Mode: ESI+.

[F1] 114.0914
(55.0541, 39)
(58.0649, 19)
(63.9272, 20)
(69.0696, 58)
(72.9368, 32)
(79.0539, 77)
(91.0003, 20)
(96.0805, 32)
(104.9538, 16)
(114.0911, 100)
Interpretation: The ion is C6H12NO+. Estimated probability 1.00. Eluted at 13.0 min.
Peak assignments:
  55.0541: C4H7+
  58.0649: C3H8N+
  69.0696: C5H9+
  79.0539: C6H7+
  96.0805: C6H10N+
  114.0911: precursor

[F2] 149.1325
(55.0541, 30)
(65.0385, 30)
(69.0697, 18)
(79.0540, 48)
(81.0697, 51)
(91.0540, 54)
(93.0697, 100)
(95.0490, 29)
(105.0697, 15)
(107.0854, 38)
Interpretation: The ion is C11H17+. Estimated probability 1.00. Eluted at 13.1 min.
Peak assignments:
  55.0541: C4H7+
  65.0385: C5H5+
  69.0697: C5H9+
  79.0540: C6H7+
  81.0697: C6H9+
  91.0540: C7H7+
  93.0697: C7H9+
  105.0697: C8H9+
  107.0854: C8H11+

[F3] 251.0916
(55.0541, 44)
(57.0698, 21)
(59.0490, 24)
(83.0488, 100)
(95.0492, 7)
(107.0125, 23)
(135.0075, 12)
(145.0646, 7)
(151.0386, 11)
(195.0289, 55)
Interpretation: C13H15O5+; most likely C13H14O5 as [M+H]+. No structure assigned. Estimated probability 0.93. Eluted at 13.4 min.
Peak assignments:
  55.0541: C4H7+
  57.0698: C4H9+
  59.0490: C3H7O+
  83.0488: C5H7O+
  95.0492: C6H7O+
  145.0646: C10H9O+
  151.0386: C8H7O3+
  195.0289: C9H7O5+
Possible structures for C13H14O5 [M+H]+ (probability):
  Cyclolanceaefolic acid methyl ester, COC(=O)c1cc(O)c2c(c1)C(=O)CC(C)(C)O2: 0.13
  lanceaefolic acid methyl ester, COC(=O)c1cc(O)c(O)c(C(=O)C=C(C)C)c1: 0.09
  COC(=O)c1cc(O)cc2c1C(=O)CC(C)(C)O2: 0.08
  other: 0.70

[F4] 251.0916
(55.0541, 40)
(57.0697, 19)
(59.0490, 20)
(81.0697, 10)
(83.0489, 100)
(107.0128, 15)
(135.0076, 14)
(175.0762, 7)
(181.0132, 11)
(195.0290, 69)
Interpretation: C13H15O5+; most likely C13H14O5 as [M+H]+. No structure assigned. Estimated probability 0.93. Eluted at 12.5 min.
Peak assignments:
  55.0541: C4H7+
  57.0697: C4H9+
  59.0490: C3H7O+
  81.0697: C6H9+
  83.0489: C5H7O+
  181.0132: C8H5O5+
  195.0290: C9H7O5+
Possible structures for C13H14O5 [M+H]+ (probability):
  Cyclolanceaefolic acid methyl ester, COC(=O)c1cc(O)c2c(c1)C(=O)CC(C)(C)O2: 0.13
  lanceaefolic acid methyl ester, COC(=O)c1cc(O)c(O)c(C(=O)C=C(C)C)c1: 0.09
  COC(=O)c1cc(O)cc2c1C(=O)CC(C)(C)O2: 0.08
  other: 0.70

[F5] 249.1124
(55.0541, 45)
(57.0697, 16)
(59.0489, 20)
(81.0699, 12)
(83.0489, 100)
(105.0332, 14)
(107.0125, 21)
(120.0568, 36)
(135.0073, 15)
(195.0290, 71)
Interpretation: The ion is C14H17O4+. Estimated probability 0.99. Eluted at 12.2 min.
Peak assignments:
  55.0541: C4H7+
  57.0697: C4H9+
  59.0489: C3H7O+
  81.0699: C6H9+
  83.0489: C5H7O+
  105.0332: C7H5O+
  120.0568: C8H8O+•

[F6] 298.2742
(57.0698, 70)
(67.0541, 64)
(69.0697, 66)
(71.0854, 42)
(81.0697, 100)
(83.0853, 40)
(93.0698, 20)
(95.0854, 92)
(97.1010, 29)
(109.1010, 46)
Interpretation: The ion is C18H36NO2+. Estimated probability 1.00. Eluted at 12.6 min.
Peak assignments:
  57.0698: C4H9+
  67.0541: C5H7+
  69.0697: C5H9+
  71.0854: C5H11+
  81.0697: C6H9+
  83.0853: C6H11+
  93.0698: C7H9+
  95.0854: C7H11+
  97.1010: C7H13+
  109.1010: C8H13+

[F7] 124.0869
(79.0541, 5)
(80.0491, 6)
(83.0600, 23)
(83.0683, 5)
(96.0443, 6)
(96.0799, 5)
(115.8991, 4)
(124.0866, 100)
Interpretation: The ion is C6H10N3+. Estimated probability 0.99. Eluted at 12.7 min.
Peak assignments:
  80.0491: C5H6N+
  83.0600: C4H7N2+
  124.0866: precursor

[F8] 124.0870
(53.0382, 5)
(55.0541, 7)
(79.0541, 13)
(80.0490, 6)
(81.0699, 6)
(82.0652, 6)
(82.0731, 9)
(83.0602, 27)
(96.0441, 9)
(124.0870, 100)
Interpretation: The ion is C6H10N3+. Estimated probability 0.98. Eluted at 13.3 min.
Peak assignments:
  53.0382: C4H5+
  55.0541: C4H7+
  80.0490: C5H6N+
  82.0652: C5H8N+
  83.0602: C4H7N2+
  124.0870: precursor

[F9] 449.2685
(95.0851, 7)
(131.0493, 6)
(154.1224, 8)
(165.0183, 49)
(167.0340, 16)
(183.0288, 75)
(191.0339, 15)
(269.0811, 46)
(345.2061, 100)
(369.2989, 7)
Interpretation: The ion is C29H37O4+. Estimated probability 0.94. Eluted at 12.4 min.
Peak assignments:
  95.0851: C7H11+
  131.0493: C9H7O+
  165.0183: C8H5O4+
  167.0340: C8H7O4+
  191.0339: C10H7O4+
  269.0811: C16H13O4+
  345.2061: C21H29O4+

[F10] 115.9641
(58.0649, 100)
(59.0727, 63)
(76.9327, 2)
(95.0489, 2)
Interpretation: Not annotated. Eluted at 12.3 min.

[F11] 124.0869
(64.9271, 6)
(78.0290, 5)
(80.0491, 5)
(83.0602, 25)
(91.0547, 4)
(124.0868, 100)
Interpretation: The ion is C6H10N3+. Estimated probability 1.00. Eluted at 13.1 min.
Peak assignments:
  80.0491: C5H6N+
  83.0602: C4H7N2+
  124.0868: precursor

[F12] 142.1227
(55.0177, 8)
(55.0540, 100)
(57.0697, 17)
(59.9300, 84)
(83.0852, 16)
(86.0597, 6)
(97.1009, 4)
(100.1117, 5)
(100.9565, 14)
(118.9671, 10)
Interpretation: The ion is C8H16NO+. Estimated probability 0.99. Eluted at 13.2 min.
Peak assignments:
  55.0177: C3H3O+
  55.0540: C4H7+
  57.0697: C4H9+
  83.0852: C6H11+
  86.0597: C4H8NO+
  97.1009: C7H13+
  100.1117: C6H14N+

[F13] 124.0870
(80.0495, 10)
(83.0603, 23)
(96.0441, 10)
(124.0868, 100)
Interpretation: The ion is C6H10N3+. Estimated probability 1.00. Eluted at 12.6 min.
Peak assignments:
  80.0495: C5H6N+
  83.0603: C4H7N2+
  124.0868: precursor

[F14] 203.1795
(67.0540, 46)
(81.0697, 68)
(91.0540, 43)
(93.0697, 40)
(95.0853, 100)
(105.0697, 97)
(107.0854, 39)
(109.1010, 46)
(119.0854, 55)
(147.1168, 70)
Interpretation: The ion is C15H23+. Estimated probability 1.00. Eluted at 12.2 min.
Peak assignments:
  67.0540: C5H7+
  81.0697: C6H9+
  91.0540: C7H7+
  93.0697: C7H9+
  95.0853: C7H11+
  105.0697: C8H9+
  107.0854: C8H11+
  109.1010: C8H13+
  119.0854: C9H11+
  147.1168: C11H15+

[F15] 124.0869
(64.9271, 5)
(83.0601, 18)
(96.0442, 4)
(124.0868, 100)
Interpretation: The ion is C6H10N3+. Estimated probability 0.99. Eluted at 12.7 min.
Peak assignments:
  83.0601: C4H7N2+
  124.0868: precursor

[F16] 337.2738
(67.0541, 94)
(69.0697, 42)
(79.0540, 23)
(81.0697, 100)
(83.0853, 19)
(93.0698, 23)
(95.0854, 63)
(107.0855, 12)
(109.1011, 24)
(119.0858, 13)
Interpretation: The ion is C21H37O3+. Estimated probability 1.00. Eluted at 12.6 min.
Peak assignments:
  67.0541: C5H7+
  69.0697: C5H9+
  79.0540: C6H7+
  81.0697: C6H9+
  83.0853: C6H11+
  93.0698: C7H9+
  95.0854: C7H11+
  107.0855: C8H11+
  109.1011: C8H13+
  119.0858: C9H11+

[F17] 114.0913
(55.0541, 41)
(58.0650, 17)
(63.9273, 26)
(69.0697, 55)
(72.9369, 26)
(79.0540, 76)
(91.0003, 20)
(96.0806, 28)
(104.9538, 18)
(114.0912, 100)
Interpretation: The ion is C6H12NO+. Estimated probability 1.00. Eluted at 13.3 min.
Peak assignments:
  55.0541: C4H7+
  58.0650: C3H8N+
  69.0697: C5H9+
  79.0540: C6H7+
  96.0806: C6H10N+
  114.0912: precursor

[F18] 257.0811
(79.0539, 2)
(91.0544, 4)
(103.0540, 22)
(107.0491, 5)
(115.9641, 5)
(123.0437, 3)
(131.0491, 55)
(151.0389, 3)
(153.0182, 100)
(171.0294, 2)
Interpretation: Putatively Pinocembrin (C15H12O4, [M+H]+): C1(=O)CC(c2ccccc2)Oc2cc(O)cc(O)c21. Class: Flavonoids. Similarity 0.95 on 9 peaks. Eluted at 12.2 min.
Peak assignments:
  79.0539: C6H7+ (*c1ccccc1)
  91.0544: C7H7+ benzyl/tropylium
  103.0540: C8H7+
  107.0491: C7H7O+
  123.0437: C7H7O2+
  131.0491: C9H7O+
  151.0389: C8H7O3+
  153.0182: C7H5O4+

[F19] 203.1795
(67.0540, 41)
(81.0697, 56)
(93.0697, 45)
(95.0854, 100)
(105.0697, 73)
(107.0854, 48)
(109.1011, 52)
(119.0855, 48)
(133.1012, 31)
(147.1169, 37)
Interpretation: The ion is C15H23+. Estimated probability 1.00. Eluted at 12.9 min.
Peak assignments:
  67.0540: C5H7+
  81.0697: C6H9+
  93.0697: C7H9+
  95.0854: C7H11+
  105.0697: C8H9+
  107.0854: C8H11+
  109.1011: C8H13+
  119.0855: C9H11+
  133.1012: C10H13+
  147.1169: C11H15+

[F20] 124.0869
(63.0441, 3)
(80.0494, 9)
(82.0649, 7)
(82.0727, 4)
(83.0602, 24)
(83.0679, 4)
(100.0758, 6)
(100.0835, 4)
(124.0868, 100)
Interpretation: The ion is C6H10N3+. Estimated probability 1.00. Eluted at 13.3 min.
Peak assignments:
  80.0494: C5H6N+
  82.0649: C5H8N+
  83.0602: C4H7N2+
  124.0868: precursor

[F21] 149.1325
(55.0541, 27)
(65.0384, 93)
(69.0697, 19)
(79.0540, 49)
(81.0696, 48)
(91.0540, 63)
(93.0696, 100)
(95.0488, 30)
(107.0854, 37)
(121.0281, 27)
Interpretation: The ion is C11H17+. Estimated probability 1.00. Eluted at 12.8 min.
Peak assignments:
  55.0541: C4H7+
  65.0384: C5H5+
  69.0697: C5H9+
  79.0540: C6H7+
  81.0696: C6H9+
  91.0540: C7H7+
  93.0696: C7H9+
  107.0854: C8H11+

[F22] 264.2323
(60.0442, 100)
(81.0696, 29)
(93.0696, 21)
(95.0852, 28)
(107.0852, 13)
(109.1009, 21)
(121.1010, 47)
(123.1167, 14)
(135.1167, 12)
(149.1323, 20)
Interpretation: The ion is C17H30NO+. Likely class: Prenol lipids. Estimated probability 1.00. Eluted at 12.3 min.
Peak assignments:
  60.0442: C2H6NO+
  81.0696: C6H9+
  93.0696: C7H9+
  95.0852: C7H11+
  107.0852: C8H11+
  109.1009: C8H13+
  121.1010: C9H13+
  123.1167: C9H15+
  135.1167: C10H15+
  149.1323: C11H17+

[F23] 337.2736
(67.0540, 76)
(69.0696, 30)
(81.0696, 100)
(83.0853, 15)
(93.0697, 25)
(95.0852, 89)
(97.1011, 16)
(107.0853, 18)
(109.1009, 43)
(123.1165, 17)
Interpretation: The ion is C21H37O3+. Estimated probability 1.00. Eluted at 12.7 min.
Peak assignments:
  67.0540: C5H7+
  69.0696: C5H9+
  81.0696: C6H9+
  83.0853: C6H11+
  93.0697: C7H9+
  95.0852: C7H11+
  97.1011: C7H13+
  107.0853: C8H11+
  109.1009: C8H13+
  123.1165: C9H15+

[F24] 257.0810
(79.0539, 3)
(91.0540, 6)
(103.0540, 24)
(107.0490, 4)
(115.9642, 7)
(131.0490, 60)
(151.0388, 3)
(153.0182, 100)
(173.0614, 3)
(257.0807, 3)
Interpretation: [M+H]+, C15H12O4, O=C1CC(c2ccccc2)Oc2cc(O)cc(O)c21, Pinocembrin [level 2]. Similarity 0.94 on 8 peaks. Eluted at 12.5 min.
Peak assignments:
  79.0539: C6H7+ (*c1ccccc1)
  91.0540: C7H7+ benzyl/tropylium
  103.0540: C8H7+
  107.0490: C7H7O+
  131.0490: C9H7O+
  151.0388: C8H7O3+
  153.0182: C7H5O4+
  257.0807: precursor

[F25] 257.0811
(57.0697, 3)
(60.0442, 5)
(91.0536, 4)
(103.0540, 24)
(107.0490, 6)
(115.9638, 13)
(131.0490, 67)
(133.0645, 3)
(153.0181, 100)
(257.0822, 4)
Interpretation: Neutral formula C15H12O4 ([M+H]+); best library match Pinocembrin, SMILES c1(O)cc(O)cc2c1C(=O)CC(c1ccccc1)O2. Belongs to Phenylpropanoids and polyketides > Flavonoids. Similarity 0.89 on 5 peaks. Eluted at 13.3 min.
Peak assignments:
  91.0536: C7H7+ benzyl/tropylium
  103.0540: C8H7+
  107.0490: C7H7O+
  131.0490: C9H7O+
  153.0181: C7H5O4+
  257.0822: precursor

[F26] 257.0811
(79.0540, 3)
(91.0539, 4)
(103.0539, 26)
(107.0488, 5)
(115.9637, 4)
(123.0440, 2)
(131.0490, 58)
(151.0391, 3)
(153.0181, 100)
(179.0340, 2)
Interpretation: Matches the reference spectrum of Pinocembrin. Formula C15H12O4, ion [M+H]+, structure O=C1CC(c2ccccc2)Oc2cc(O)cc(O)c21. Regioisomers cannot be ruled out by MS2. Class: Phenylpropanoids and polyketides > Flavonoids. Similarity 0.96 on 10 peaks. Eluted at 12.3 min.
Peak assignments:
  79.0540: C6H7+ (*c1ccccc1)
  91.0539: C7H7+ benzyl/tropylium
  103.0539: C8H7+
  107.0488: C7H7O+
  123.0440: C7H7O2+
  131.0490: C9H7O+
  151.0391: C8H7O3+
  153.0181: C7H5O4+
  179.0340: C9H7O4+ (*C1CC(=O)c2c(O)cc(O)cc2O1)

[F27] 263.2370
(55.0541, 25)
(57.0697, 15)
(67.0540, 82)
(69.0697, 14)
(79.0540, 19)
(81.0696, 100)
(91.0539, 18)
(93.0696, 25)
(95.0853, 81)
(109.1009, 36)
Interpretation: The ion is C18H31O+. Likely class: Fatty Acyls. Estimated probability 1.00. Eluted at 12.7 min.
Peak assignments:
  55.0541: C4H7+
  57.0697: C4H9+
  67.0540: C5H7+
  69.0697: C5H9+
  79.0540: C6H7+
  81.0696: C6H9+
  91.0539: C7H7+
  93.0696: C7H9+
  95.0853: C7H11+
  109.1009: C8H13+

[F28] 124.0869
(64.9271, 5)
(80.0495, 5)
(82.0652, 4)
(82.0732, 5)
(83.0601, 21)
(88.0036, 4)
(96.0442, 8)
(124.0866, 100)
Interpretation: The ion is C6H10N3+. Estimated probability 1.00. Eluted at 12.9 min.
Peak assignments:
  80.0495: C5H6N+
  82.0652: C5H8N+
  83.0601: C4H7N2+
  124.0866: precursor

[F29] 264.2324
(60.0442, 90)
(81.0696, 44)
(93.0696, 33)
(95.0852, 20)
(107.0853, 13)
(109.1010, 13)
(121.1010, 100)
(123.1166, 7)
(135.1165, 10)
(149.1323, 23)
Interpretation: The ion is C17H30NO+. Likely class: Prenol lipids. Estimated probability 1.00. Eluted at 12.3 min.
Peak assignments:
  60.0442: C2H6NO+
  81.0696: C6H9+
  93.0696: C7H9+
  95.0852: C7H11+
  107.0853: C8H11+
  109.1010: C8H13+
  121.1010: C9H13+
  123.1166: C9H15+
  135.1165: C10H15+
  149.1323: C11H17+

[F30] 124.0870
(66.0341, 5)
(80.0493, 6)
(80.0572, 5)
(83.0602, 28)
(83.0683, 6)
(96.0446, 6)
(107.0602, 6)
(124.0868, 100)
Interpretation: The ion is C6H10N3+. Likely class: Diazines. Estimated probability 1.00. Eluted at 12.3 min.
Peak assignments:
  66.0341: C4H4N+
  80.0493: C5H6N+
  83.0602: C4H7N2+
  107.0602: C6H7N2+
  124.0868: precursor

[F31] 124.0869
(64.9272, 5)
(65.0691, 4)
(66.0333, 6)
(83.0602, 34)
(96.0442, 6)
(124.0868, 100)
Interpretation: The ion is C6H10N3+. Estimated probability 1.00. Eluted at 13.0 min.
Peak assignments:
  66.0333: C4H4N+
  83.0602: C4H7N2+
  124.0868: precursor

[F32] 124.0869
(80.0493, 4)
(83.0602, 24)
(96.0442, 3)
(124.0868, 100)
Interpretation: The ion is C6H10N3+. Estimated probability 1.00. Eluted at 13.1 min.
Peak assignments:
  80.0493: C5H6N+
  83.0602: C4H7N2+
  124.0868: precursor

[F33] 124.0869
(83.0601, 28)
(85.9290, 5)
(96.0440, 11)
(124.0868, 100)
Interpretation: The ion is C6H10N3+. Estimated probability 0.99. Eluted at 12.2 min.
Peak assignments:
  83.0601: C4H7N2+
  124.0868: precursor

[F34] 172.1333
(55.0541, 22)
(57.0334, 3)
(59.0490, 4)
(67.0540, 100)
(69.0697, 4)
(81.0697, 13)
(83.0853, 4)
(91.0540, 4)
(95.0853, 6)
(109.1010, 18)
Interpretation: The ion is C9H18NO2+. Estimated probability 0.99. Eluted at 13.5 min.
Peak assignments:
  55.0541: C4H7+
  59.0490: C3H7O+
  67.0540: C5H7+
  81.0697: C6H9+
  95.0853: C7H11+
  109.1010: C8H13+

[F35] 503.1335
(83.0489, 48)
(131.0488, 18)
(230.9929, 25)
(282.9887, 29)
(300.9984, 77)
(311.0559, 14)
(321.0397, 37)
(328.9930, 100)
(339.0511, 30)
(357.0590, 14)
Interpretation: No annotation. Eluted at 12.5 min.

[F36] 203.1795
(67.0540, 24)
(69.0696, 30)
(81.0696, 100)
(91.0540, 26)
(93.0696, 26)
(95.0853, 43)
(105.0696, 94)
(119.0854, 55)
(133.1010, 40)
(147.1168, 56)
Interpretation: The ion is C15H23+. Estimated probability 1.00. Eluted at 12.8 min.
Peak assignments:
  67.0540: C5H7+
  69.0696: C5H9+
  81.0696: C6H9+
  91.0540: C7H7+
  93.0696: C7H9+
  95.0853: C7H11+
  105.0696: C8H9+
  119.0854: C9H11+
  133.1010: C10H13+
  147.1168: C11H15+

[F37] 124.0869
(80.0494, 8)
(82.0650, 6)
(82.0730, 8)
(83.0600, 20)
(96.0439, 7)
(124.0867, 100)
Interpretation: The ion is C6H10N3+. Estimated probability 1.00. Eluted at 12.4 min.
Peak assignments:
  80.0494: C5H6N+
  82.0650: C5H8N+
  83.0600: C4H7N2+
  124.0867: precursor

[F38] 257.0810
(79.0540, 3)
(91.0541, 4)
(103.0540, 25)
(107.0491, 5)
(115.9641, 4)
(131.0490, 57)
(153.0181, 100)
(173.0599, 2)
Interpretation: [M+H]+, C15H12O4, O=C1CC(c2ccccc2)Oc2cc(O)cc(O)c21, Pinocembrin [level 2]. (Flavonoids). Eluted at 12.9 min.
Peak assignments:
  79.0540: C6H7+ (*c1ccccc1)
  91.0541: C7H7+ benzyl/tropylium
  103.0540: C8H7+
  107.0491: C7H7O+
  131.0490: C9H7O+
  153.0181: C7H5O4+
  173.0599: C11H9O2+

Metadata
Sample origin: Piper
MS platform: Orbitrap ID-X
Preparation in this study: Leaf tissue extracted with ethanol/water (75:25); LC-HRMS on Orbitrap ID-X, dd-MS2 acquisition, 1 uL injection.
Extract: ethanol/water 75:25
Method: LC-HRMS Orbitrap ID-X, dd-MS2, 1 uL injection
Material: leaf
Data set: Piper Plants LC-HRMS Screening
Repository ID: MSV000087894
